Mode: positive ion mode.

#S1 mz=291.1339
83.0498=47 (C5H7O+)
124.0760=187 (C7H10NO+)
131.0856=66 (C10H11+)
143.0859=70 (C11H11+)
145.1012=58 (C11H13+)
157.1012=104 (C12H13+)
159.0805=71 (C11H11O+)
159.1166=73 (C12H15+)
161.0964=52 (C11H13O+)
162.0914=77 (C10H12NO+)
171.1174=63 (C13H15+)
173.0947=72
175.0744=62
175.1116=70 (C12H15O+)
185.0970=95 (C13H13O+)
189.0899=63
199.0758=61 (C13H11O2+ (C2H8N2O2 lost))
199.1110=86
200.1069=132 (C13H14NO+ (C2H5NO3 lost))
202.1220=70
203.0705=55 (C12H11O3+ (C3H8N2O lost))
203.1038=68 (C8H15N2O4+ (C7H4 lost))
212.1074=59 (C14H14NO+ (CH5NO3 lost))
217.0865=59 (C13H13O3+ (C2H6N2O lost))
217.1236=52 (C14H17O2+ (CH2N2O2 lost))
227.1079=47
228.1017=146 (C14H14NO2+ (CH5NO2 lost))
230.1181=103 (C14H16NO2+ (CH3NO2 lost))
231.0665=53 (C13H11O4+ (C2H8N2 lost))
231.1028=72 (C14H15O3+ (CH4N2O lost))
245.1290=999 (C14H17N2O2+ (CH2O2 lost))
246.1126=230 (C14H16NO3+ (CH3NO lost))
248.1281=52 (C14H18NO3+ (HNCO lost))
273.1232=438 (C15H17N2O3+ (H2O lost))
274.1072=291 (C15H16NO4+ (NH3 lost))
291.1332=943 (C15H19N2O4+ (precursor))
Result: Ion formula C15H19N2O4+; adduct and structure open. Elutes at 3.2 min.

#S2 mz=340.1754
57.0706=62 (C4H9+)
74.0971=479 (C4H12N+)
80.0499=201 (C5H6N+)
85.0652=67 (C5H9O+)
88.0399=999 (C3H6NO2+)
95.0860=232 (C7H11+)
101.0604=88 (C5H9O2+)
119.0861=72 (C9H11+)
133.1013=111 (C10H13+)
136.0755=66 (C8H10NO+)
140.0710=125 (C7H10NO2+)
145.1017=62 (C11H13+)
147.0804=75 (C10H11O+)
166.0865=78 (C9H12NO2+)
175.1119=252 (C12H15O+)
179.1070=101 (C11H15O2+)
202.1227=151 (C13H16NO+)
203.1070=317 (C13H15O2+)
206.1183=77 (C12H16NO2+)
220.1338=94 (C13H18NO2+)
230.1172=81 (C14H16NO2+)
248.0941=65
248.1284=77 (C14H18NO3+ (C3H8O3 lost))
252.1428=164
262.1429=68
276.0887=72
276.1243=83 (C15H18NO4+ (C2H8O2 lost))
280.1547=122 (C15H22NO4+ (C2H4O2 lost))
290.1033=67
304.1195=80
308.1142=68
322.0927=101
322.1302=115
322.2392=61
325.1718=145
340.1712=367
Result: Ion formula C17H26NO6+; adduct and structure open. Elutes at 2.7 min.

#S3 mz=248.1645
58.0658=12 (C3H8N+)
60.0814=144 (C3H10N+)
62.0396=9
62.0426=9
91.0546=14 (C7H7+)
95.0858=10
115.0543=56 (C9H7+)
117.0700=34 (C9H9+)
121.0656=8
128.0618=10
129.0700=290 (C10H9+)
131.0854=14 (C10H11+)
146.0960=13 (C10H12N+)
147.0805=156 (C10H11O+)
149.0705=17
157.0644=26
158.0593=11
160.0749=11
161.0959=19 (C11H13O+ (C4H9NO lost))
162.0910=42 (C10H12NO+ (C5H10O lost))
174.0900=15
174.1277=108 (C12H16N+ (C3H6O2 lost))
180.1025=8
188.0700=14
188.1069=13 (C12H14NO+ (C3H8O lost))
202.0876=14
202.1226=31 (C13H16NO+ (C2H6O lost))
203.0821=15
216.1012=12
220.0965=15
230.0442=16
230.0806=15
230.1172=52
230.1545=11
233.1403=18
248.1640=999 (C15H22NO2+ (precursor))
Result: Ion formula C15H22NO2+; adduct and structure open. Elutes at 2.9 min.

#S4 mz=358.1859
57.0705=121 (C4H9+)
70.0657=57 (C4H8N+)
74.0242=126 (C2H4NO2+)
74.0970=999 (C4H12N+)
79.9602=42
95.0494=56 (C6H7O+)
95.0859=135 (C7H11+)
109.0654=50 (C7H9O+)
119.0859=91 (C9H11+)
133.1010=81 (C10H13+)
147.0804=90 (C10H11O+)
148.1115=53 (C10H14N+)
161.0965=59 (C11H13O+)
174.1279=45 (C12H16N+)
175.1118=250 (C12H15O+)
179.1063=61 (C11H15O2+)
189.0904=64
202.1221=86
203.1069=278
206.1160=44
207.1387=82 (C13H19O2+)
217.0853=45
230.1186=44 (C14H16NO2+)
231.1018=69 (C14H15O3+)
259.0972=68 (C15H15O4+ (C2H13NO3 lost))
277.1060=89
280.0809=108
280.1177=52 (C14H18NO5+ (C3H10O2 lost))
294.1721=49
295.1171=63
305.1014=59
323.0744=48
323.1130=86
333.8272=45
340.1737=118
341.1220=47
Result: Best ion formula, uncertain: C17H28NO7+. Elutes at 2.8 min.

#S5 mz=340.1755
74.0970=181 (C4H12N+)
80.0500=131 (C5H6N+)
85.0652=32
88.0398=999 (C3H6NO2+)
95.0860=157 (C7H11+)
99.0445=35
105.0703=26
119.0857=35
123.0805=28
133.1010=45 (C10H13+)
140.0707=85 (C7H10NO2+)
141.0913=60 (C8H13O2+)
147.0804=46 (C10H11O+)
161.0967=32
166.0862=38
166.1221=43 (C10H16NO+)
175.1120=179 (C12H15O+)
179.1068=69 (C11H15O2+)
200.0916=35
202.1225=108 (C13H16NO+)
203.1066=235 (C13H15O2+)
206.1180=37
207.1382=43 (C13H19O2+)
220.1328=59 (C13H18NO2+)
230.1180=58 (C14H16NO2+)
234.1131=32
235.1337=48 (C14H19O3+)
248.1281=60 (C14H18NO3+ (C3H8O3 lost))
262.1078=33
262.1440=46 (C15H20NO3+ (C2H6O3 lost))
276.1241=36
280.1540=151
322.0922=28
322.1280=57
322.1667=65 (C17H24NO5+ (H2O lost))
340.1762=324 (C17H26NO6+ (precursor))
Result: Ion C17H26NO6+, likely [M+H]+ of C17H25NO6; structure open. Elutes at 2.9 min.

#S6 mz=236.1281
147.0680=59
176.1070=151 (C11H14NO+ (C2H4O2 lost))
189.0775=28
190.0853=30
190.1218=27
204.1019=999 (C12H14NO2+ (CH4O lost))
218.1167=35
236.1281=191 (C13H18NO3+ (precursor))
Result: Ion formula C13H18NO3+; adduct and structure open. Elutes at 2.7 min.

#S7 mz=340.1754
74.0971=209 (C4H12N+)
80.0500=246 (C5H6N+)
88.0398=138 (C3H6NO2+)
95.0860=95 (C7H11+)
102.0554=94 (C4H8NO2+)
106.0655=158 (C7H8N+)
108.0810=173 (C7H10N+)
122.0967=98 (C8H12N+)
140.0704=100 (C7H10NO2+)
146.0963=84 (C10H12N+)
152.0704=65 (C8H10NO2+)
161.0959=58 (C11H13O+)
166.0863=302 (C9H12NO2+)
173.0961=85 (C12H13O+)
174.1278=141 (C12H16N+)
175.1113=68 (C12H15O+)
181.1099=193 (C10H15NO2+•)
184.1115=64
185.0970=63 (C13H13O+)
189.0912=69 (C12H13O2+)
201.0913=63
202.1227=760 (C13H16NO+)
203.1075=67 (C13H15O2+)
206.1173=185 (C12H16NO2+)
217.1225=59 (C14H17O2+)
220.1333=213 (C13H18NO2+)
226.1074=131 (C11H16NO4+)
228.1238=64 (C11H18NO4+)
230.1174=210 (C14H16NO2+)
248.1278=101 (C14H18NO3+ (C3H8O3 lost))
262.1436=453 (C15H20NO3+ (C2H6O3 lost))
280.1543=999 (C15H22NO4+ (C2H4O2 lost))
290.1378=61
322.1315=70
322.1670=91
340.1776=326 (C17H26NO6+ (precursor))
Result: Ion C17H26NO6+, likely [M+H]+ of C17H25NO6; structure open. Class: Carboxylic acids and derivatives. Elutes at 3.3 min.

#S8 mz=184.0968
59.0498=75 (C3H7O+)
67.0549=80 (C5H7+)
69.0340=44 (C4H5O+)
69.0708=45 (C5H9+)
81.0707=84 (C6H9+)
82.0657=231 (C5H8N+)
83.0497=66 (C5H7O+)
93.0702=183 (C7H9+ (C2H5NO3 lost))
95.0861=277 (C7H11+ (C2H3NO3 lost))
96.0808=76 (C6H10N+ (C3H4O3 lost))
97.0287=56 (C5H5O2+ (C4H9NO lost))
97.0651=170 (C6H9O+ (C3H5NO2 lost))
98.0605=93 (C5H8NO+ (C4H6O2 lost))
100.0757=63 (C5H10NO+ (C4H4O2 lost))
105.0700=91 (C8H9+ (CH5NO3 lost))
110.0604=737 (C6H8NO+ (C3H6O2 lost))
111.0443=87 (C6H7O2+ (C3H7NO lost))
112.0758=69 (C6H10NO+ (C3H4O2 lost))
114.0921=48 (C6H12NO+ (C3H2O2 lost))
121.0650=551 (C8H9O+ (CH5NO2 lost))
123.0807=555 (C8H11O+ (CH3NO2 lost))
124.0759=999 (C7H10NO+ (C2H4O2 lost))
125.0599=457 (C7H9O2+ (C2H5NO lost))
128.0708=54 (C6H10NO2+ (C3H4O lost))
128.1435=104
133.0762=46
138.0542=50
138.0909=255 (C8H12NO+ (CH2O2 lost))
139.0754=122 (C8H11O2+ (CH3NO lost))
142.0863=780 (C7H12NO2+ (C2H2O lost))
149.0590=74
152.0705=293 (C8H10NO2+ (CH4O lost))
156.1013=51
166.0861=147 (C9H12NO2+ (H2O lost))
167.0701=58 (C9H11O3+ (NH3 lost))
184.0967=457 (C9H14NO3+ (precursor))
Result: Ion formula C9H14NO3+; adduct and structure open. Elutes at 2.7 min.

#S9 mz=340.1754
74.0242=83 (C2H4NO2+)
74.0970=578 (C4H12N+)
80.0499=150 (C5H6N+)
85.0649=55 (C5H9O+)
88.0398=999 (C3H6NO2+)
95.0860=206 (C7H11+)
119.0856=108 (C9H11+)
133.1014=105 (C10H13+)
140.0706=101 (C7H10NO2+)
145.1012=53 (C11H13+)
147.0804=92 (C10H11O+)
147.1167=53 (C11H15+)
161.0959=62 (C11H13O+)
175.1116=353 (C12H15O+)
179.1071=102 (C11H15O2+)
193.1229=50 (C12H17O2+)
202.1227=176 (C13H16NO+)
203.1063=376 (C13H15O2+)
206.1178=58 (C12H16NO2+)
207.1380=92 (C13H19O2+)
208.1334=53 (C12H18NO2+)
218.0090=95
230.1173=90 (C14H16NO2+)
234.1494=49 (C14H20NO2+)
235.1323=70
248.1287=82 (C14H18NO3+ (C3H8O3 lost))
252.1441=93 (C10H22NO6+ (C7H4 lost))
262.1433=66
276.1244=77 (C15H18NO4+ (C2H8O2 lost))
280.1537=180
294.1357=50
308.1131=51
308.1494=52 (C16H22NO5+ (CH4O lost))
322.1300=93
322.1636=56
325.1732=92
Result: Ion formula C17H26NO6+; adduct and structure open. Elutes at 2.8 min.

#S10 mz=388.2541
57.0706=58 (C4H9+)
74.0970=520
87.0446=41 (C4H7O2+)
89.0602=999 (C4H9O2+)
101.0601=28
133.0860=449 (C6H13O3+)
154.0862=98 (C8H12NO2+)
177.1117=82 (C8H17O4+)
186.1127=158 (C9H16NO3+)
218.8514=63
261.1118=20
289.1061=34
335.1115=28
353.1238=25
371.2260=26
Result: Ion formula C16H38NO9+; adduct and structure open. Class: Organooxygen compounds. Elutes at 2.9 min.

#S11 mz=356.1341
57.0705=53 (C4H9+)
74.0970=999 (C4H12N+)
88.0401=51 (C3H6NO2+)
93.0708=47 (C7H9+)
98.0607=45 (C5H8NO+)
109.0654=67 (C7H9O+)
119.0857=56 (C9H11+)
124.0761=86 (C7H10NO+)
125.0594=61 (C7H9O2+)
128.0708=46 (C6H10NO2+)
133.1021=50 (C10H13+)
166.0871=56 (C9H12NO2+)
170.0799=46
173.0960=52 (C12H13O+)
189.0906=56 (C12H13O2+)
203.1076=53 (C13H15O2+)
205.0857=49 (C12H13O3+)
220.0968=76 (C12H14NO3+)
230.1181=50 (C14H16NO2+)
232.0973=59 (C13H14NO3+)
236.0985=49
246.0788=45
246.1123=52 (C14H16NO3+)
275.0909=56
278.1033=66 (C14H16NO5+ (C2H6O3 lost))
292.0860=47
292.1203=57
303.3291=95
306.0986=65 (C15H16NO6+ (CH6O2 lost))
310.1281=53
320.1138=69 (C16H18NO6+ (2 H2O lost))
321.0964=66
324.1100=78
338.1252=152 (C16H20NO7+ (H2O lost))
339.1468=52
356.1366=115 (C16H22NO8+ (precursor))
Result: Ion C16H22NO8+, likely [M+H]+ of C16H21NO8; structure open. Elutes at 2.8 min.

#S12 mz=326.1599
74.0244=566 (C2H4NO2+)
74.0970=402 (C4H12N+)
80.0501=293 (C5H6N+)
88.0399=362 (C3H6NO2+)
95.0861=405 (C7H11+)
119.0858=242 (C9H11+)
126.0550=140 (C6H8NO2+)
133.1014=206 (C10H13+)
140.0708=238 (C7H10NO2+)
141.0909=131 (C8H13O2+)
147.0802=222 (C10H11O+)
147.1166=102 (C11H15+)
152.0704=119 (C8H10NO2+)
161.0960=131 (C11H13O+)
166.0860=133 (C9H12NO2+)
175.1119=766 (C12H15O+)
179.1067=261 (C11H15O2+)
186.0757=131 (C8H12NO4+)
191.1065=130 (C12H15O2+)
192.1017=105 (C11H14NO2+)
202.1228=398 (C13H16NO+)
203.1065=879 (C13H15O2+)
207.1380=213 (C13H19O2+)
208.1193=999 (C8H18NO5+)
220.1337=213 (C13H18NO2+)
230.1163=170
234.1477=128
235.1325=124 (C14H19O3+ (C2H5NO3 lost))
248.1278=426 (C14H18NO3+ (C2H6O3 lost))
250.1300=781 (C10H20NO6+ (C6H4 lost))
262.1079=187 (C14H16NO4+ (C2H8O2 lost))
262.1439=161 (C15H20NO3+ (CH2O2 + H2O lost))
266.1385=223 (C14H20NO4+ (C2H4O2 lost))
280.1560=837
308.1179=225
308.1510=302 (C16H22NO5+ (H2O lost))
Result: Ion C16H24NO6+, likely [M+H]+ of C16H23NO6; structure open. Class: Carboxylic acids and derivatives. Elutes at 2.7 min.

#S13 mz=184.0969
81.0704=30
96.0811=24
110.0603=133 (C6H8NO+ (C3H6O2 lost))
124.0759=565 (C7H10NO+ (C2H4O2 lost))
142.0863=22
152.0706=999 (C8H10NO2+ (CH4O lost))
184.0976=43 (C9H14NO3+ (precursor))
Result: Ion C9H14NO3+, likely [M+H]+ of C9H13NO3; structure open. Elutes at 2.9 min.

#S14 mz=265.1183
91.0547=109 (C7H7+)
105.0702=353 (C8H9+)
107.0860=145 (C8H11+)
119.0860=162 (C9H11+)
121.0650=141 (C8H9O+)
124.0757=121 (C7H10NO+)
131.0857=165 (C10H11+)
145.0650=130 (C10H9O+)
145.1011=141 (C11H13+)
147.0804=148 (C10H11O+)
149.0595=129 (C9H9O2+)
149.0963=122 (C10H13O+)
159.0806=246 (C11H11O+)
163.0755=160 (C10H11O2+)
173.0963=214 (C12H13O+ (CH4N2O3 lost))
174.0919=110 (C11H12NO+ (C2H5NO3 lost))
176.1077=139 (C11H14NO+ (C2H3NO3 lost))
177.0543=147 (C10H9O3+ (C3H8N2O lost))
177.0907=255 (C11H13O2+ (C2H4N2O2 lost))
191.0704=131 (C11H11O3+ (C2H6N2O lost))
191.1068=139 (C12H15O2+ (CH2N2O2 lost))
192.1025=110 (C11H14NO2+ (C2H3NO2 lost))
201.0915=144
205.0853=120
205.0996=116
215.0818=276 (C12H11N2O2+ (CH6O2 lost))
219.0655=143 (C12H11O4+ (CH6N2 lost))
219.0990=228
220.0970=159 (C12H14NO3+ (CH3NO lost))
233.0925=684 (C12H13N2O3+ (CH4O lost))
233.1276=190
247.1061=242
247.1427=170
248.0918=119 (C13H14NO4+ (NH3 lost))
248.1285=147
265.1177=999 (C13H17N2O4+ (precursor))
Result: Ion formula C13H17N2O4+; adduct and structure open. Elutes at 2.7 min.

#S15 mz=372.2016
57.0707=89 (C4H9+)
74.0971=999 (C4H12N+)
83.0499=33
88.0399=384 (C3H6NO2+)
89.0600=34
95.0857=108 (C7H11+)
99.0450=31
105.0704=43 (C8H9+)
109.0654=31
119.0856=41 (C9H11+)
133.1011=34
147.0810=36
155.1081=36
159.0811=45 (C11H11O+)
165.0908=32
175.1118=138 (C12H15O+)
179.1085=31
201.0903=32
202.1230=39
203.0714=41 (C12H11O3+)
203.1062=146 (C13H15O2+)
206.1178=32
221.0793=32
234.1494=36
235.1321=34
245.1183=35
273.1154=48
291.1235=51 (C16H19O5+ (C2H11NO2 lost))
294.0994=38
294.1701=45 (C16H24NO4+ (C2H6O3 lost))
301.1050=37
309.1337=37
319.1169=38
337.1292=65
354.1912=74 (C18H28NO6+ (H2O lost))
355.1411=32
Result: Best ion formula, uncertain: C18H30NO7+. Elutes at 3.1 min.

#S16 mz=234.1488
58.0659=15
73.0291=15
117.0700=79 (C9H9+)
143.0861=31 (C11H11+ (C3H9NO2 lost))
146.0966=18
160.1120=641 (C11H14N+ (C3H6O2 lost))
174.0551=18
174.0902=17
174.1280=27 (C12H16N+ (C2H4O2 lost))
188.0715=23
188.1081=20
188.1438=36 (C13H18N+ (CH2O2 lost))
190.0852=16
192.1015=17
202.0860=21
202.1224=56 (C13H16NO+ (CH4O lost))
206.0823=17
206.1177=20
216.0290=29
216.0670=18
216.1024=22
216.1397=54 (C14H18NO+ (H2O lost))
219.1245=26
219.2595=39
234.1493=999 (C14H20NO2+ (precursor))
Result: Ion formula C14H20NO2+; adduct and structure open. Elutes at 2.8 min.

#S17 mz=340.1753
57.0705=61 (C4H9+)
59.0499=57 (C3H7O+)
73.0290=123 (C3H5O2+)
74.0970=600 (C4H12N+)
87.0446=530 (C4H7O2+)
88.0399=494 (C3H6NO2+)
95.0858=183 (C7H11+)
124.0758=73 (C7H10NO+)
133.0497=297 (C5H9O4+)
133.1010=75 (C10H13+)
145.1012=57 (C11H13+)
147.0800=61 (C10H11O+)
161.0960=74 (C11H13O+)
163.0610=62 (C6H11O5+)
175.0962=72 (C8H15O4+)
175.1119=88 (C12H15O+)
202.1230=113 (C13H16NO+)
203.1067=104 (C13H15O2+)
208.0969=60 (C11H14NO3+)
208.1192=999 (C8H18NO5+)
222.1344=109 (C9H20NO5+)
230.1175=87 (C14H16NO2+)
234.1130=68 (C13H16NO3+)
248.0958=66
248.1286=89 (C14H18NO3+ (C3H8O3 lost))
250.1297=520 (C10H20NO6+ (C7H6 lost))
262.1083=84 (C14H16NO4+ (C3H10O2 lost))
262.1440=65 (C15H20NO3+ (C2H6O3 lost))
276.1255=86
280.1421=259
294.1346=85 (C15H20NO5+ (C2H6O lost))
304.1201=79
308.1123=67
308.1498=56 (C16H22NO5+ (CH4O lost))
322.1294=212
322.1674=61
Result: Ion formula C17H26NO6+; adduct and structure open. Elutes at 3.2 min.

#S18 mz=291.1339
101.0599=80 (C5H9O2+)
118.0654=83 (C8H8N+)
119.0856=64 (C9H11+)
124.0758=70 (C7H10NO+)
132.0657=66 (C5H10NO3+)
144.0807=124 (C10H10N+)
145.1014=74 (C11H13+)
146.0601=723 (C9H8NO+)
157.1015=123 (C12H13+)
159.0802=70 (C11H11O+)
159.1169=62 (C12H15+)
160.0613=164 (C6H10NO4+)
161.0963=63 (C11H13O+)
171.0802=64 (C12H11O+)
173.0963=76 (C12H13O+)
175.0756=88 (C11H11O2+)
185.0962=79 (C13H13O+)
186.0918=80 (C12H12NO+)
188.0706=999 (C11H10NO2+)
189.0908=87 (C12H13O2+)
199.0758=71 (C13H11O2+ (C2H8N2O2 lost))
199.1120=86 (C14H15O+ (CH4N2O3 lost))
201.0913=68 (C13H13O2+ (C2H6N2O2 lost))
203.0704=62 (C12H11O3+ (C3H8N2O lost))
203.1069=74 (C13H15O2+ (C2H4N2O2 lost))
215.1179=414 (C13H15N2O+ (C2H4O3 lost))
217.0839=106
218.9860=80
231.1113=105
245.0819=68 (C14H13O4+ (CH6N2 lost))
245.1264=123
246.1126=158 (C14H16NO3+ (CH3NO lost))
259.1077=109 (C14H15N2O3+ (CH4O lost))
273.1211=183
273.1594=80
291.1333=790 (C15H19N2O4+ (precursor))
Result: Ion formula C15H19N2O4+; adduct and structure open. Elutes at 2.9 min.

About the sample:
Source given for the study: environmental samples
MS platform: Q Exactive HF
Preparation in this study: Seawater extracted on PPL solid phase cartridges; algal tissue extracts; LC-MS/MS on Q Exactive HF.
Water position: Benthos
Material: seawater dissolved organic matter
Extract: PPL solid phase extraction
Setting: kelp forest site 2
Project: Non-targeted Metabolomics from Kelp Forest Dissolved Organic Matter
